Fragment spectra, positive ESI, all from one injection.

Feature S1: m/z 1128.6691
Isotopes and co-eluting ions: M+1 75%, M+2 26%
110.0109 / 0.055
117.0914 / 0.051
144.1021 / 0.166 [C7H14NO2+]
159.2081 / 0.067
168.9762 / 0.061
172.1335 / 0.332 [C9H18NO2+]
214.9981 / 0.078
219.0481 / 0.074
220.7775 / 0.083
226.1959 / 0.073
272.1511 / 0.080 [C14H18N5O+]
343.2239 / 0.469
358.7502 / 0.072
371.2192 / 0.205
437.2660 / 0.090
514.3150 / 0.129
542.3456 / 0.085
713.4368 / 0.093 [C40H61N2O9+]
884.5200 / 0.150
1083.6433 / 1.000 [C53H91N6O17+ (loss of CH3NO)]
1111.6396 / 0.268 [C54H91N6O18+ (loss of NH3)]
1128.6674 / 0.458 [C54H94N7O18+ (precursor)]
Level 3: C54H90N6O18 | [M+NH4]+ | valinomycin or isomer | OC1=NC(C(C)C)C(=O)OC(C(C)C)C(O)=NC(C(C)C)C(=O)OC(C)C(O)=NC(C(C)C)C(=O)OC(C(C)C)C(O)=NC(C(C)C)C(=O)OC(C)C(O)=NC(C(C)C)C(=O)OC(C(C)C)C(O)=NC(C(C)C)C(=O)OC1C. (Organic acids and derivatives > Peptidomimetics). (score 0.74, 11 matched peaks). Observed at 3.2 min. Energy setting: 35.

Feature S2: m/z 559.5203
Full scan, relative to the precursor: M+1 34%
89.0597 / 0.017
137.9453 / 0.007
147.1821 / 0.007
193.8214 / 0.008
541.4706 / 0.015
541.5109 / 0.067 [C36H65N2O+ (loss of H2O)]
559.5214 / 1.000 [C36H67N2O2+ (precursor)]
The ion is C36H67N2O2+. Observed at 3.3 min. Energy setting: 35.

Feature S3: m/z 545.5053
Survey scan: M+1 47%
87.0442 / 0.006 [C4H7O2+]
122.0368 / 0.006
172.9952 / 0.006
400.3270 / 0.007
527.4954 / 0.093 [C35H63N2O+ (loss of H2O)]
545.5057 / 1.000 [C35H65N2O2+ (precursor)]
Formula C35H64N2O2 ([M+H]+), rings plus double bonds: 5. No structure assigned. Observed at 3.3 min. Energy setting: 35.

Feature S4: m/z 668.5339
85.1012 / 0.089 [C6H13+]
86.0964 / 1.000 [C5H12N+]
87.0441 / 0.104 [C4H7O2+]
89.0597 / 0.420
97.9404 / 0.035
110.0965 / 0.050 [C7H12N+]
117.0908 / 0.053 [C6H13O2+]
127.1233 / 0.040
132.1020 / 0.090 [C6H14NO2+]
133.0859 / 0.243
134.0889 / 0.042
155.1182 / 0.046 [C8H15N2O+]
177.1122 / 0.167
185.1651 / 0.143 [C10H21N2O+]
213.1602 / 0.130 [C11H21N2O2+]
231.1707 / 0.755 [C11H23N2O3+]
258.7669 / 0.036
308.2588 / 0.096 [C19H34NO2+]
326.3594 / 0.036
344.2555 / 0.133 [C17H34N3O4+]
370.8638 / 0.036
393.3494 / 0.489 [C24H45N2O2+]
394.0924 / 0.037
413.2755 / 0.041 [C20H37N4O5+]
417.7059 / 0.035
421.3441 / 0.498 [C25H45N2O3+]
438.3698 / 0.063 [C25H48N3O3+]
439.3541 / 0.179 [C25H47N2O4+]
453.4654 / 0.035
476.2878 / 0.044
492.4161 / 0.041 [C29H54N3O3+]
520.4119 / 0.086 [C30H54N3O4+]
538.4224 / 0.435 [C30H56N3O5+]
552.4384 / 0.074 [C31H58N3O5+]
623.5111 / 0.139 [C35H67N4O5+ (loss of CH3NO)]
651.5066 / 0.271 [C36H67N4O6+ (loss of NH3)]
C36H70N5O6+; most likely C36H66N4O6 as [M+NH4]+. No structure assigned. Likely class: Peptidomimetics. Observed at 3.4 min. Energy setting: 35.

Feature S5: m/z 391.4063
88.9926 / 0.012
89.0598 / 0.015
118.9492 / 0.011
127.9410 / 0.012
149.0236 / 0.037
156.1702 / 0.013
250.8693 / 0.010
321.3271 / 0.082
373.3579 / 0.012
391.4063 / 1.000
Not annotated. Observed at 3.4 min. Energy setting: 35.

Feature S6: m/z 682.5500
80.0545 / 0.076
85.1013 / 0.085 [C6H13+]
86.0965 / 0.976 [C5H12N+]
87.0441 / 0.295 [C4H7O2+]
89.0598 / 1.000
133.0861 / 0.589
175.0968 / 0.075 [C8H15O4+]
177.1125 / 0.232
199.1811 / 0.156 [C11H23N2O+]
221.1388 / 0.107
227.1759 / 0.144 [C12H23N2O2+]
245.1866 / 0.666 [C12H25N2O3+]
358.2711 / 0.114 [C18H36N3O4+]
364.8230 / 0.060
393.3490 / 0.347 [C24H45N2O2+]
421.3434 / 0.332 [C25H45N2O3+]
439.3539 / 0.136 [C25H47N2O4+]
483.6928 / 0.064
534.4276 / 0.107 [C31H56N3O4+]
552.4389 / 0.327
632.4188 / 0.069
637.5274 / 0.110 [C36H69N4O5+ (loss of CH3NO)]
656.7581 / 0.076
665.5251 / 0.103
C37H72N5O6+; most likely C37H68N4O6 as [M+NH4]+. No structure assigned. Observed at 3.4 min. Energy setting: 35.

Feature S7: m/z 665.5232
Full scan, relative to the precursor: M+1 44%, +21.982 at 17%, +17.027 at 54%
82.8911 / 0.024
86.0965 / 1.000 [C5H12N+]
89.0598 / 0.060
93.0701 / 0.025
93.8802 / 0.025
109.1013 / 0.026
132.1019 / 0.054 [C6H14NO2+]
133.0858 / 0.060
143.8384 / 0.034
154.1595 / 0.044 [C10H20N+]
155.1182 / 0.035
159.0401 / 0.025
162.1996 / 0.027
199.1808 / 0.122 [C11H23N2O+]
200.1649 / 0.027
227.1754 / 0.081 [C12H23N2O2+]
245.1864 / 0.436 [C12H25N2O3+]
248.7552 / 0.031
264.2686 / 0.050 [C18H34N+]
308.2584 / 0.074 [C19H34NO2+]
365.3549 / 0.035
393.3493 / 0.290 [C24H45N2O2+]
421.3440 / 0.292 [C25H45N2O3+]
427.2938 / 0.030
438.3670 / 0.046
439.3542 / 0.079 [C25H47N2O4+]
506.4338 / 0.030
552.4378 / 0.123 [C31H58N3O5+]
554.0096 / 0.029
565.5407 / 0.027
628.2544 / 0.029
637.5259 / 0.059 [C36H69N4O5+ (loss of CO)]
665.5250 / 0.042 [C37H69N4O6+ (precursor)]
C37H69N4O6+; most likely C37H68N4O6 as [M+H]+. No structure assigned. Observed at 3.4 min. Energy setting: 35.

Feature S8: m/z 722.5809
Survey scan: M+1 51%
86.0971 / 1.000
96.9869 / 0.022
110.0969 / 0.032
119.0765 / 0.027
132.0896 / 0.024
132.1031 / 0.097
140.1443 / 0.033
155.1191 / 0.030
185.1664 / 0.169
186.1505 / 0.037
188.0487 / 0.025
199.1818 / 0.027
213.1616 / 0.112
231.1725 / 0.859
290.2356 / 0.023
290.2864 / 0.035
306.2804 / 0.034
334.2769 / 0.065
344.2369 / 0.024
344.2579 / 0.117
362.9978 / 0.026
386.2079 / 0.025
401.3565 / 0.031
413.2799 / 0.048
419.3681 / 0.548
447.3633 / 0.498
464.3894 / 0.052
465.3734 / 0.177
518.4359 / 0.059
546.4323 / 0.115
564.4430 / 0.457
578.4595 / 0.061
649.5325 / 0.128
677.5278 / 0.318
Unassigned. Observed at 3.5 min. Energy setting: 35.

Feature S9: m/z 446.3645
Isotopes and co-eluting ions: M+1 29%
69.0699 / 0.016 [C5H9+]
89.0596 / 0.017
136.0757 / 0.110 [C8H10NO+]
178.0861 / 0.035 [C10H12NO2+]
195.7818 / 0.016
202.1235 / 0.029 [C13H16NO+]
216.1391 / 0.018 [C14H18NO+]
360.0303 / 0.028
384.9951 / 0.016
400.3589 / 0.351 [C27H46NO+ (loss of CH2O2)]
410.3425 / 0.047 [C28H44NO+ (loss of 2 H2O)]
428.3539 / 0.288 [C28H46NO2+ (loss of H2O)]
446.3644 / 1.000 [C28H48NO3+ (precursor)]
C28H48NO3+ fits the precursor and fragments; [M+H]+ of C28H47NO3. Structure not assigned. Observed at 3.5 min. Energy setting: 35.

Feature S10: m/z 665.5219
86.0965 / 1.000 [C5H12N+]
87.0441 / 0.279 [C4H7O2+]
89.0597 / 0.827
118.9583 / 0.133
131.0518 / 0.128
135.0954 / 0.134
136.1817 / 0.144
148.1186 / 0.137
155.0999 / 0.125
199.1810 / 0.186 [C11H23N2O+]
227.1758 / 0.149 [C12H23N2O2+]
231.1706 / 0.201 [C11H23N2O3+]
245.1863 / 0.445 [C12H25N2O3+]
259.1739 / 0.143
281.1206 / 0.130 [C21H15N+•]
304.3010 / 0.163 [C21H38N+]
346.1124 / 0.157
393.3495 / 0.359
421.3435 / 0.375 [C25H45N2O3+]
433.4651 / 0.159
435.3582 / 0.155 [C26H47N2O3+]
The ion is C37H69N4O6+. Observed at 3.5 min. Energy setting: 35.

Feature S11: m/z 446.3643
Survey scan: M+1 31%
91.0575 / 0.008
96.9610 / 0.005
108.9596 / 0.005
117.9621 / 0.005
134.0603 / 0.007
136.0761 / 0.099 [C8H10NO+]
149.0454 / 0.007
162.0920 / 0.009
167.0558 / 0.006
176.0712 / 0.005
176.1076 / 0.014
177.1152 / 0.009
178.0869 / 0.026 [C10H12NO2+]
180.0661 / 0.021 [C9H10NO3+]
188.1075 / 0.006
190.1231 / 0.008
202.1232 / 0.032 [C13H16NO+]
204.1030 / 0.009
205.1102 / 0.015
206.1189 / 0.008
214.1236 / 0.005
230.1549 / 0.005
359.0293 / 0.006
360.0297 / 0.015
400.3590 / 0.374 [C27H46NO+ (loss of CH2O2)]
410.3435 / 0.045 [C28H44NO+ (loss of 2 H2O)]
428.3537 / 0.282 [C28H46NO2+ (loss of H2O)]
446.3643 / 1.000 [C28H48NO3+ (precursor)]
C28H48NO3+ fits the precursor and fragments; [M+H]+ of C28H47NO3. Structure not assigned. Observed at 3.5 min. Energy setting: 35.

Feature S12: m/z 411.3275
69.0699 / 0.262 [C5H9+]
81.0701 / 0.042 [C6H9+]
83.0856 / 0.091 [C6H11+]
95.0853 / 0.038 [C7H11+]
97.1013 / 0.034 [C7H13+]
103.9738 / 0.032
109.1013 / 0.080 [C8H13+]
133.9557 / 0.031
201.1385 / 0.040
219.1389 / 0.042 [C14H19O2+]
267.1754 / 0.034 [C19H23O+]
287.2016 / 0.034 [C19H27O2+]
307.9578 / 0.037
332.9831 / 0.035
393.3167 / 0.059 [C28H41O+ (loss of H2O)]
411.3276 / 1.000 [C28H43O2+ (precursor)]
Tentative composition C28H43O2+. Observed at 3.6 min. Energy setting: 35.

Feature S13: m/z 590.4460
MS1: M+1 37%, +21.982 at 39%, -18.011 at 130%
81.0699 / 0.152 [C6H9+]
83.0856 / 0.077 [C6H11+]
95.0857 / 0.158 [C7H11+]
97.1013 / 0.111 [C7H13+]
109.1014 / 0.110 [C8H13+]
121.1011 / 0.073 [C9H13+]
124.0065 / 0.276 [C2H6NO3S+]
150.0222 / 0.101 [C4H8NO3S+]
221.1897 / 0.103 [C15H25O+]
250.2533 / 0.571 [C17H32N+]
252.2698 / 0.077 [C17H34N+]
329.1530 / 0.071
332.2262 / 0.460 [C17H34NO3S+]
334.2418 / 0.688 [C17H36NO3S+]
352.2526 / 0.856 [C17H38NO4S+]
490.4622 / 0.062 [C32H60NO2+ (loss of H4O4S)]
554.4259 / 0.227 [C32H60NO4S+ (loss of 2 H2O)]
558.5104 / 0.172
572.4352 / 1.000 [C32H62NO5S+ (loss of H2O)]
C32H64NO6S+; most likely C32H63NO6S as [M+H]+. No structure assigned. Likely class: Fatty Acyls. Observed at 3.6 min. Energy setting: 35.
Ranked candidates for C32H63NO6S [M+H]+: CC(C)CCCCCCCCCCCC(O)C(CS(=O)(=O)O)NC(=O)C(=O)CCCCCCCCCCC(C)C (0.19) | CCCCCC=CCCCCCCC(O)C(=O)NC(CS(=O)(=O)O)C(O)CCCCCCCCCCCCCC (0.09) | none of these (0.72)

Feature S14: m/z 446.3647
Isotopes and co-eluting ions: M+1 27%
69.0699 / 0.006
71.0857 / 0.005
83.0856 / 0.005
136.0760 / 0.091 [C8H10NO+]
162.0918 / 0.009
174.0915 / 0.007
176.1077 / 0.014 [C11H14NO+]
178.0866 / 0.012
180.0656 / 0.021 [C9H10NO3+]
192.1387 / 0.006
202.1233 / 0.026 [C13H16NO+]
204.1024 / 0.009
205.1105 / 0.006
206.1176 / 0.008
400.3274 / 0.008
400.3591 / 0.344 [C27H46NO+ (loss of CH2O2)]
400.3895 / 0.011
410.3434 / 0.036 [C28H44NO+ (loss of 2 H2O)]
428.3539 / 0.257 [C28H46NO2+ (loss of H2O)]
446.3645 / 1.000 [C28H48NO3+ (precursor)]
Precursor ion composition C28H48NO3+; no structure assigned. Observed at 3.6 min. Energy setting: 35.

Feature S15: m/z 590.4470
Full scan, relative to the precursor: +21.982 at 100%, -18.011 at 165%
79.0542 / 0.107 [C6H7+]
81.0700 / 0.179 [C6H9+]
83.0856 / 0.148 [C6H11+]
95.0855 / 0.228 [C7H11+]
110.0231 / 0.133 [C5H4NO2+]
124.0065 / 0.263 [C2H6NO3S+]
147.1171 / 0.092 [C11H15+]
250.2538 / 0.626 [C17H32N+]
264.8764 / 0.109
276.9086 / 0.114
332.2266 / 0.528 [C17H34NO3S+]
334.2421 / 0.622 [C17H36NO3S+]
350.2371 / 0.112 [C17H36NO4S+]
352.2528 / 1.000 [C17H38NO4S+]
362.7818 / 0.105
465.9930 / 0.107
489.8739 / 0.114
554.4244 / 0.209 [C32H60NO4S+ (loss of 2 H2O)]
558.5093 / 0.132
572.4350 / 0.923 [C32H62NO5S+ (loss of H2O)]
590.4448 / 0.188 [C32H64NO6S+ (precursor)]
C32H64NO6S+; most likely C32H63NO6S as [M+H]+. No structure assigned. Likely class: Fatty Acyls. Observed at 3.7 min. Energy setting: 35.
Ranked candidates for C32H63NO6S [M+H]+: CC(C)CCCCCCCCCCCC(O)C(CS(=O)(=O)O)NC(=O)C(=O)CCCCCCCCCCC(C)C (0.19) | CCCCCC=CCCCCCCC(O)C(=O)NC(CS(=O)(=O)O)C(O)CCCCCCCCCCCCCC (0.09) | none of these (0.72)

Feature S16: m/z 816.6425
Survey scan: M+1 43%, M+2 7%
87.0442 / 0.137 [C4H7O2+]
89.0597 / 1.000 [C4H9O2+]
97.1011 / 0.114 [C7H13+]
98.9997 / 0.079
104.8467 / 0.074
126.0915 / 0.097
133.0860 / 0.847
134.0893 / 0.202
137.0712 / 0.104
177.1124 / 0.453 [C8H17O4+]
206.0630 / 0.122
281.3254 / 0.119
313.3516 / 0.135
386.3751 / 0.177
533.0156 / 0.122
548.3386 / 0.171
800.6182 / 0.659
C42H90NO13+; most likely C42H86O13 as [M+NH4]+. No structure assigned. Likely class: Organooxygen compounds. Observed at 3.7 min. Energy setting: 35.
Ranked candidates for C42H86O13 [M+NH4]+: CCCCCCCCCCCCCCCCCCOCCOCCOCCOCCOCCOCCOCCOCCOCCOCCOCCOCCO (0.50) | CCCCCCCCC(CCCCCCCC)COCCOCCOCCOCCOCCOCCOCCOCCOCCOCCOCCOCCO (0.03) | none of these (0.47)

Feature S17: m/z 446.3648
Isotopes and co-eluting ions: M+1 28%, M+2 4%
78.0677 / 0.006
136.0761 / 0.111 [C8H10NO+]
140.9650 / 0.006
162.0919 / 0.011
176.0712 / 0.009
176.1074 / 0.015
177.1156 / 0.012
178.0870 / 0.010
180.0661 / 0.026 [C9H10NO3+]
198.1911 / 0.007
202.1233 / 0.023 [C13H16NO+]
204.1028 / 0.012
214.1236 / 0.007
309.1307 / 0.006
317.2969 / 0.008
379.9726 / 0.008
400.3590 / 0.429 [C27H46NO+ (loss of CH2O2)]
400.3900 / 0.013
410.3430 / 0.047 [C28H44NO+ (loss of 2 H2O)]
424.6765 / 0.007
428.3539 / 0.295 [C28H46NO2+ (loss of H2O)]
446.3645 / 1.000 [C28H48NO3+ (precursor)]
Formula only (level 4): C28H47NO3, [M+H]+. Observed at 3.7 min. Energy setting: 35.

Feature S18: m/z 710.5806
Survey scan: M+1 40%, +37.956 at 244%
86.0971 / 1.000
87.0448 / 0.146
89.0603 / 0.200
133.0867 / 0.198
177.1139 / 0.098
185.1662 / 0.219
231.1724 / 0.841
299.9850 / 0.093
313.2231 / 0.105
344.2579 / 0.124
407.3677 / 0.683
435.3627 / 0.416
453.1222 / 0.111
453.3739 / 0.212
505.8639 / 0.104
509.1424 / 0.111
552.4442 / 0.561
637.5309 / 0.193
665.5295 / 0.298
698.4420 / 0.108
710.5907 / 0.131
Unknown. Observed at 3.7 min. Energy setting: 35.

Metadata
Species: Homo sapiens
Instrument: Obitrap ID-X Tribrid
Study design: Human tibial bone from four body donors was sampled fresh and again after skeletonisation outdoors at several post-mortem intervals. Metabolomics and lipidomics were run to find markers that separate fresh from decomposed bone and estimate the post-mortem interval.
Material: tibial bone
Decomposition stage: Skeletonised
Clinical group: deceased body donor
Time: 219 days post-mortem
Method: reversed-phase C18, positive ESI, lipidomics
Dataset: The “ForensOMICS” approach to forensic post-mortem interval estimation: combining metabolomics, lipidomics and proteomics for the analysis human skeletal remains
